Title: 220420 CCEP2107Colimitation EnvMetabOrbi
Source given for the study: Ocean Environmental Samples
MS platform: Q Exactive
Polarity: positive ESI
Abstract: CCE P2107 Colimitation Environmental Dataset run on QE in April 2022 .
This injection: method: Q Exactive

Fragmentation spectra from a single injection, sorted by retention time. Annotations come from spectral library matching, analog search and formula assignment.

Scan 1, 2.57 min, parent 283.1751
89.0598:100 = C4H9O2+ (loss of C8H18O5)
133.0860:49 = C6H13O3+ (loss of C6H14O4)
177.1126:8 = C8H17O4+ (loss of C4H10O3)
238.1095:3
265.1223:4
265.1570:3
266.1026:10
Annotation: Hexaethylene glycol, C12H26O7, [M+H]+, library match (level 2). SMILES OCCOCCOCCOCCOCCOCCO A positional isomer or stereoisomer could give the same spectrum.

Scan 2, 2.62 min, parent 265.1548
120.0827:3
152.0707:3 = C8H10NO2+ (loss of C6H11NO)
219.1161:2
219.1498:9 = C13H19N2O+ (loss of CH2O2)
229.1348:3
233.1294:2
247.1087:6
247.1446:49 = C14H19N2O2+ (loss of H2O)
248.1286:3 = C14H18NO3+ (loss of NH3)
265.1552:100 = C14H21N2O3+ precursor
Annotation: The ion is C14H21N2O3+. (p = 1.00)

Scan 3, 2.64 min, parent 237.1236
87.0443:8 = C4H7O2+ (loss of C8H10N2O)
143.1181:7
191.1182:12 = C11H15N2O+ (loss of CH2O2)
192.1020:6 = C11H14NO2+ (loss of CH3NO)
199.1805:6
201.1388:7
219.1136:46 = C12H15N2O2+ (loss of H2O)
219.1487:19
220.0977:7 = C12H14NO3+ (loss of NH3)
237.1240:100 = C12H17N2O3+ precursor
Annotation: The ion is C12H17N2O3+. (p = 0.99)

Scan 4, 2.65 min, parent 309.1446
124.0757:11 = C7H10NO+ (loss of C8H11NO4)
246.1119:12 = C14H16NO3+ (loss of CH5NO2)
247.1451:7 = C14H19N2O2+ (loss of CH2O3)
263.1400:14 = C14H19N2O3+ (loss of CH2O2)
264.1203:11
273.1240:13 = C15H17N2O3+ (loss of 2 H2O)
291.1342:42 = C15H19N2O4+ (loss of H2O)
291.1710:11
292.1143:25
309.1448:100 = C15H21N2O5+ precursor
Annotation: The ion is C15H21N2O5+. (p = 0.99)

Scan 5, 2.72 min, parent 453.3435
100.1121:38 = C6H14N+
209.1649:24 = C12H21N2O+
227.1755:100 = C12H23N2O2+
Annotation: The ion is C24H45N4O4+. (p = 0.91)

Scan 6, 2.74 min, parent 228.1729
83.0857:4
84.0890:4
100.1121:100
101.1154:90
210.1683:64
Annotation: No confident match or formula.

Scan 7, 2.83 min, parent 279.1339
147.0918:100 = C9H11N2+ (loss of C5H8O4)
149.0236:11 = C8H5O3+ (loss of C6H14N2O)
233.1293:4
234.1127:3
261.1238:14 = C14H17N2O3+ (loss of H2O)
261.1600:5
262.1053:3
279.1349:43 = C14H19N2O4+ precursor
Annotation: The ion is C14H19N2O4+. (p = 1.00)

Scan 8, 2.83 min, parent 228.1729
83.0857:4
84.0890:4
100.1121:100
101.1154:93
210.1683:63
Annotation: Unassigned.

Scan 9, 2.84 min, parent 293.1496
124.0760:4 = C7H10NO+ (loss of C8H11NO3)
206.1178:7 = C12H16NO2+ (loss of C3H5NO2)
230.1187:4 = C14H16NO2+ (loss of CH5NO2)
231.1498:4 = C14H19N2O+ (loss of CH2O3)
247.1454:6
261.1233:5 = C14H17N2O3+ (loss of CH4O)
275.1032:4
275.1391:21 = C15H19N2O3+ (loss of H2O)
276.1232:7 = C15H18NO4+ (loss of NH3)
293.1505:100 = C15H21N2O4+ precursor
Annotation: The ion is C15H21N2O4+. (p = 0.99)

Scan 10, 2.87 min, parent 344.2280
87.0443:3
89.0599:100 = C4H9O2+
133.0861:71 = C6H13O3+
177.1124:15 = C8H17O4+ (loss of C6H17NO4)
239.1491:4
283.1754:4
327.2017:37 = C14H31O8+ (loss of NH3)
Annotation: heptaethylene glycol, OCCOCCOCCOCCOCCOCCOCCO; C14H30O8, [M+NH4]+. No standard was run. (p = 0.96).
Chance of each structure for C14H30O8 [M+NH4]+: heptaethylene glycol, OCCOCCOCCOCCOCCOCCOCCO (0.96); something else (0.04)

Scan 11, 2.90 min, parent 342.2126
87.0443:49 = C4H7O2+
89.0599:60 = C4H9O2+
103.0391:100 = C4H7O3+
131.0705:28 = C6H11O3+
133.0861:41 = C6H13O3+
149.0599:20 = C9H9O2+ (loss of C5H23NO6)
297.1547:85 = C12H25O8+ (loss of C2H7N)
307.1205:20
325.1361:32
342.2119:40 = C14H32NO8+ precursor
Annotation: Likely formula C14H28O8 ([M+NH4]+, ion C14H32NO8+). (p = 0.93)

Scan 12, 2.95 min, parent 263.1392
104.0530:4
116.0707:7 = C5H10NO2+ (loss of C9H9NO)
120.0809:6 = C8H10N+ (loss of C6H9NO3)
164.0902:4
201.1391:3 = C13H17N2+ (loss of CH2O3)
217.1343:12 = C13H17N2O+ (loss of CH2O2)
227.1184:5 = C14H15N2O+ (loss of 2 H2O)
245.1288:65 = C14H17N2O2+ (loss of H2O)
246.1121:3 = C14H16NO3+ (loss of NH3)
263.1398:100 = C14H19N2O3+ precursor
Annotation: The ion is C14H19N2O3+. (p = 1.00)

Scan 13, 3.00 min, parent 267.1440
89.0599:100 = C4H9O2+ (loss of C7H14O5)
103.0391:37 = C4H7O3+ (loss of C7H16O4)
117.0547:23 = C5H9O3+ (loss of C6H14O4)
133.0861:23 = C6H13O3+ (loss of C5H10O4)
177.1125:34 = C8H17O4+ (loss of C3H6O3)
222.1127:12
249.1243:29
249.1603:14
250.1073:20
252.1472:18
Annotation: Likely formula C11H22O7 ([M+H]+, ion C11H23O7+). (p = 0.96)

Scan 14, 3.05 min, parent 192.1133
118.0651:5 = C8H8N+ (loss of C2H6N2O)
121.0648:5 = C8H9O+ (loss of C2H5N3)
150.0915:60 = C9H12NO+ (loss of CH2N2)
160.0633:2
175.0869:15 = C10H11N2O+ (loss of NH3)
192.1134:100 = C10H14N3O+ precursor
Annotation: Likely formula C10H13N3O ([M+H]+, ion C10H14N3O+). (p = 0.87).
Chance of each structure for C10H13N3O [M+H]+: 5-(4-methoxyphenyl)-4,5-dihydro-1H-imidazol-2-amine, COc1ccc(C2CN=C(N)N2)cc1 (0.23); 5-(3-methoxyphenyl)-4,5-dihydro-1H-imidazol-2-amine, COc1cccc(C2CN=C(N)N2)c1 (0.03); something else (0.74)

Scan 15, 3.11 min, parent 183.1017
93.0700:31 = C7H9+ (loss of C3H6O3)
95.0856:32 = C7H11+ (loss of C3H4O3)
97.0649:34 = C6H9O+ (loss of C4H6O2)
99.0441:100 = C5H7O2+ (loss of C5H8O)
123.0805:57 = C8H11O+ (loss of C2H4O2)
125.0598:71 = C7H9O2+ (loss of C3H6O)
137.0962:55 = C9H13O+ (loss of CH2O2)
155.1068:27 = C9H15O2+ (loss of CO)
165.0911:75 = C10H13O2+ (loss of H2O)
183.1016:56 = C10H15O3+ precursor
Annotation: The ion is C10H15O3+. (p = 1.00)

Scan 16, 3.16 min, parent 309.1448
84.0810:12 = C5H10N+
124.0759:14 = C7H10NO+ (loss of C8H11NO4)
138.0915:22 = C8H12NO+ (loss of C7H9NO4)
180.1752:12
246.1124:18 = C14H16NO3+ (loss of CH5NO2)
251.2489:14
263.1396:13 = C14H19N2O3+ (loss of CH2O2)
291.1339:52 = C15H19N2O4+ (loss of H2O)
292.1155:25
309.1442:100 = C15H21N2O5+ precursor
Annotation: The ion is C15H21N2O5+. (p = 0.99)

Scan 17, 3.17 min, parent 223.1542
81.0701:7 = C6H9+ (loss of C4H14O5)
87.0442:6 = C4H7O2+ (loss of C6H16O3)
89.0598:100 = C4H9O2+ (loss of C6H14O3)
99.0806:6 = C6H11O+ (loss of C4H12O4)
143.1068:6 = C8H15O2+ (loss of C2H8O3)
145.1013:6
163.1119:52
177.1271:13
205.0963:7
205.1209:22
Annotation: Likely formula C10H22O5 ([M+H]+, ion C10H23O5+). Likely class: Organooxygen compounds. (p = 0.97).
Chance of each structure for C10H22O5 [M+H]+: CC(O)COC(C)COCCOCCO (in silico) (0.08); 2-[2-[2-(2-hydroxyethoxy)ethoxy]propoxy]propan-1-ol, CC(CO)OCC(C)OCCOCCO (0.05); CC(O)COCC(C)OCCOCCO (in silico) (0.04); something else (0.83)

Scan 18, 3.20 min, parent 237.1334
87.0442:99 = C4H7O2+ (loss of C6H14O4)
89.0598:10 = C4H9O2+ (loss of C6H12O4)
95.0856:6 = C7H11+ (loss of C3H10O6)
103.0391:100 = C4H7O3+ (loss of C6H14O3)
117.0547:6 = C5H9O3+ (loss of C5H12O3)
133.0860:17 = C6H13O3+ (loss of C4H8O3)
192.1015:6
219.1152:14
219.1494:8
220.0971:7
Annotation: Likely formula C10H20O6 ([M+H]+, ion C10H21O6+). Likely class: Carboxylic acids and derivatives. (p = 0.94)

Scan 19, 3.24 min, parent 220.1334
117.0700:7 = C9H9+ (loss of C4H9NO2)
143.0858:4 = C11H11+ (loss of C2H7NO2)
160.1123:83 = C11H14N+ (loss of C2H4O2)
202.1228:12 = C13H16NO+ (loss of H2O)
220.1336:100 = C13H18NO2+ precursor
Annotation: The ion is C13H18NO2+. (p = 0.99).
Chance of each structure for C13H17NO2 [M+H]+: methyl (2S,5R)-5-benzylpyrrolidine-2-carboxylate, COC(=O)C1CCC(Cc2ccccc2)N1 (0.30); methyl 6-phenylpiperidine-2-carboxylate, COC(=O)C1CCCC(c2ccccc2)N1 (0.03); something else (0.67)

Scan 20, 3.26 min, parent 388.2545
87.0442:4 = C4H7O2+
89.0598:100 = C4H9O2+
133.0860:69 = C6H13O3+
177.1123:18 = C8H17O4+
283.1754:3
371.2281:24 = C16H35O9+ (loss of NH3)
Annotation: Octaethylene glycol, OCCOCCOCCOCCOCCOCCOCCOCCO; C16H34O9, [M+NH4]+. No standard was run. Likely class: Organooxygen compounds. (p = 0.91).
Chance of each structure for C16H34O9 [M+NH4]+: Octaethylene glycol, OCCOCCOCCOCCOCCOCCOCCOCCO (0.91); something else (0.09)

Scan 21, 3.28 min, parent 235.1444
146.0843:4
175.1237:4 = C11H15N2+ (loss of C2H4O2)
188.0943:4
189.1394:3
190.0863:3
203.1180:100 = C12H15N2O+ (loss of CH4O)
217.1007:4
217.1339:23 = C13H17N2O+ (loss of H2O)
218.0823:3
235.1448:97 = C13H19N2O2+ precursor
Annotation: The ion is C13H19N2O2+. (p = 1.00)

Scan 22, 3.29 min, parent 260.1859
109.0649:20 = C7H9O+ (loss of C6H17NO3)
123.0805:9 = C8H11O+ (loss of C5H15NO3)
141.0911:25 = C8H13O2+ (loss of C5H13NO2)
149.0963:41 = C10H13O+ (loss of C3H13NO3)
151.1119:9 = C10H15O+ (loss of C3H11NO3)
163.1118:7 = C11H15O+ (loss of C2H11NO3)
189.1275:16 = C13H17O+ (loss of H9NO3)
207.1382:52 = C13H19O2+ (loss of 2 H2O + NH3)
225.1488:100 = C13H21O3+ (loss of H2O + NH3)
243.1594:42 = C13H23O4+ (loss of NH3)
Annotation: Likely formula C13H22O4 ([M+NH4]+, ion C13H26NO4+). (p = 0.99)

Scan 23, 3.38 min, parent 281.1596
87.0442:11 = C4H7O2+ (loss of C8H18O5)
89.0598:11 = C4H9O2+ (loss of C8H16O5)
113.0598:100 = C6H9O2+ (loss of C6H16O5)
131.0704:6 = C6H11O3+ (loss of C6H14O4)
133.0860:9 = C6H13O3+ (loss of C6H12O4)
263.1413:6
264.1225:4
Annotation: Likely formula C12H24O7 ([M+H]+, ion C12H25O7+). (p = 0.95)

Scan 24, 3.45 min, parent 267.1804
81.0702:8 = C6H9+ (loss of C6H18O6)
87.0441:7 = C4H7O2+ (loss of C8H20O4)
89.0598:100 = C4H9O2+ (loss of C8H18O4)
99.0806:27 = C6H11O+ (loss of C6H16O5)
133.0861:87 = C6H13O3+ (loss of C6H14O3)
151.0967:21 = C6H15O4+ (loss of C6H12O2)
222.1128:12
249.1270:14
249.1672:7
250.1073:12
Annotation: Likely formula C12H26O6 ([M+H]+, ion C12H27O6+). (p = 0.98)

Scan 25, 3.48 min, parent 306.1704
96.0809:12 = C6H10N+
205.0856:3 = C12H13O3+ (loss of C5H11NO)
228.1385:7 = C15H18NO+ (loss of C2H6O3)
256.1335:11 = C16H18NO2+ (loss of CH6O2)
260.1650:5 = C16H22NO2+ (loss of CH2O2)
262.2168:4
274.1441:19 = C16H20NO3+ (loss of CH4O)
288.1597:16 = C17H22NO3+ (loss of H2O)
288.1955:3
306.1702:100 = C17H24NO4+ precursor
Annotation: Likely formula C17H23NO4 ([M+H]+, ion C17H24NO4+). (p = 0.87)

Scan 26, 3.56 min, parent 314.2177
89.0599:64 = C4H9O2+
93.0699:5 = C7H9+
103.0755:100 = C5H11O2+
133.0861:48 = C6H13O3+ (loss of C7H19NO4)
147.1017:30 = C7H15O3+ (loss of C6H17NO4)
177.1125:12
261.1127:7
279.1233:13
297.1345:14
297.1913:49 = C13H29O7+ (loss of NH3)
Annotation: Likely formula C13H28O7 ([M+NH4]+, ion C13H32NO7+). (p = 0.99).
Chance of each structure for C13H28O7 [M+NH4]+: hexaethylene glycol monomethyl ether, COCCOCCOCCOCCOCCOCCO (0.44); something else (0.56)

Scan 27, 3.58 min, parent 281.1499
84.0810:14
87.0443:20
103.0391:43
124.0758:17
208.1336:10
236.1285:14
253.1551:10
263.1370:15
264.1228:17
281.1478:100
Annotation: No confident match or formula.

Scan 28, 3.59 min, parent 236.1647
96.0808:2 = C6H10N+ (loss of C8H12O2)
114.0915:4 = C6H12NO+ (loss of C8H10O)
119.0858:3 = C9H11+ (loss of C5H11NO2)
152.1075:1 = C9H14NO+ (loss of C5H8O)
176.1069:2 = C11H14NO+ (loss of C3H8O)
190.1227:6 = C12H16NO+ (loss of C2H6O)
204.1022:5
218.1197:6
218.1541:24 = C14H20NO+ (loss of H2O)
236.1647:100 = C14H22NO2+ precursor
Annotation: The ion is C14H22NO2+. (p = 1.00)

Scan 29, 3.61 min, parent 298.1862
87.0443:100 = C4H7O2+
89.0599:44 = C4H9O2+
103.0391:45 = C4H7O3+ (loss of C8H21NO4)
131.0705:6 = C6H11O3+ (loss of C6H17NO4)
133.0861:11 = C6H13O3+ (loss of C6H15NO4)
147.0654:11 = C6H11O4+ (loss of C6H17NO3)
177.1124:21 = C8H17O4+ (loss of C4H11NO3)
195.1230:6 = C8H19O5+ (loss of C4H9NO2)
235.1546:7 = C11H23O5+ (loss of CH5NO2)
281.1508:37
Annotation: Likely formula C12H24O7 ([M+NH4]+, ion C12H28NO7+). (p = 0.95)

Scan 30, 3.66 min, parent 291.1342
124.0759:13 = C7H10NO+ (loss of C8H9NO3)
215.1183:28 = C13H15N2O+ (loss of C2H4O3)
228.1021:8 = C14H14NO2+ (loss of CH5NO2)
245.1293:26 = C14H17N2O2+ (loss of CH2O2)
246.1121:9 = C14H16NO3+ (loss of CH3NO)
259.1081:15 = C14H15N2O3+ (loss of CH4O)
273.1234:27 = C15H17N2O3+ (loss of H2O)
273.1597:11
274.1076:11 = C15H16NO4+ (loss of NH3)
291.1343:100 = C15H19N2O4+ precursor
Annotation: The ion is C15H19N2O4+. (p = 1.00)

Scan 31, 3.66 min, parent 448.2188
97.0649:57 = C6H9O+
127.0755:35 = C7H11O2+
137.0599:28 = C8H9O2+
155.0705:65 = C8H11O3+
177.0912:18 = C11H13O2+
205.0862:100 = C12H13O3+
223.0967:24 = C12H15O4+
331.1545:16 = C19H23O5+ (loss of CH11NO5)
359.1495:22 = C20H23O6+ (loss of H11NO4)
377.1601:23 = C20H25O7+ (loss of H9NO3)
Annotation: Likely formula C20H30O10 ([M+NH4]+, ion C20H34NO10+). (p = 0.97)

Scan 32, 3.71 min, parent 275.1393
214.1230:14 = C14H16NO+ (loss of CH3NO2)
229.1348:7 = C14H17N2O+ (loss of CH2O2)
230.1173:4 = C14H16NO2+ (loss of CH3NO)
231.1139:3 = C13H15N2O2+ (loss of C2H4O)
243.1130:22 = C14H15N2O2+ (loss of CH4O)
247.1449:4 = C14H19N2O2+ (loss of CO)
257.0935:3
257.1288:41 = C15H17N2O2+ (loss of H2O)
258.1128:18 = C15H16NO3+ (loss of NH3)
275.1396:100 = C15H19N2O3+ precursor
Annotation: The ion is C15H19N2O3+. (p = 0.99)

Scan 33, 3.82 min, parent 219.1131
132.0808:5 = C9H10N+ (loss of C3H5NO2)
159.0918:76 = C10H11N2+ (loss of C2H4O2)
160.0757:100 = C10H10NO+ (loss of C2H5NO)
177.1023:43 = C10H13N2O+ (loss of C2H2O)
201.1023:20 = C12H13N2O+ (loss of H2O)
219.1133:19 = C12H15N2O2+ precursor
Annotation: The ion is C12H15N2O2+. Likely class: Indoles and derivatives. (p = 1.00)

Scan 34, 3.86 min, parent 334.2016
84.0810:2 = C5H10N+
97.0648:2 = C6H9O+
186.1046:11 = C13H14O+•
215.1280:17 = C11H19O4+ (loss of C8H9N)
272.2011:7 = C18H26NO+ (loss of CH2O3)
281.1380:2
316.1578:2
316.1919:13 = C19H26NO3+ (loss of H2O)
317.1491:3
334.2015:100 = C19H28NO4+ precursor
Annotation: Likely formula C19H27NO4 ([M+H]+, ion C19H28NO4+). (p = 0.77)

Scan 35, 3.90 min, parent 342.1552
80.0497:100 = C5H6N+
87.0442:82 = C4H7O2+
98.0602:60 = C5H8NO+
103.0391:67 = C4H7O3+
158.0726:36 = C11H10O+•
159.0806:34 = C11H11O+ (loss of C5H13NO6)
160.0758:25 = C10H10NO+ (loss of C6H14O6)
250.1302:30
282.1339:90 = C14H20NO5+ (loss of C2H4O2)
282.9967:33
Annotation: The ion is C16H24NO7+. (p = 0.99)

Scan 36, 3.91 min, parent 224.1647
93.0700:9 = C7H9+ (loss of C6H13NO2)
105.0700:43 = C8H9+ (loss of C5H13NO2)
107.0856:12 = C8H11+ (loss of C5H11NO2)
119.0856:16 = C9H11+ (loss of C4H11NO2)
145.1013:8 = C11H13+ (loss of C2H9NO2)
147.1170:79 = C11H15+ (loss of C2H7NO2)
161.1327:13 = C12H17+ (loss of CH5NO2)
180.1749:7 = C12H22N+ (loss of CO2)
206.1168:10
224.1641:100 = C13H22NO2+ precursor
Annotation: The ion is C13H22NO2+. (p = 1.00)

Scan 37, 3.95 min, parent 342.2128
87.0442:66 = C4H7O2+
89.0599:75 = C4H9O2+
103.0391:58 = C4H7O3+
131.0704:18 = C6H11O3+
133.0861:100 = C6H13O3+
158.0728:13 = C11H10O+•
239.1492:15 = C10H23O6+ (loss of C4H9NO2)
250.1301:11
282.9968:10
325.1859:14 = C14H29O8+ (loss of NH3)
Annotation: Likely formula C14H28O8 ([M+NH4]+, ion C14H32NO8+). (p = 0.94)

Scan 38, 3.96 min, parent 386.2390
87.0442:7 = C4H7O2+
89.0598:15 = C4H9O2+
113.0598:100 = C6H9O2+
131.0704:5 = C6H11O3+
133.0861:16 = C6H13O3+
386.2372:5 = C16H36NO9+ precursor
Annotation: Likely formula C16H32O9 ([M+NH4]+, ion C16H36NO9+). (p = 0.95)
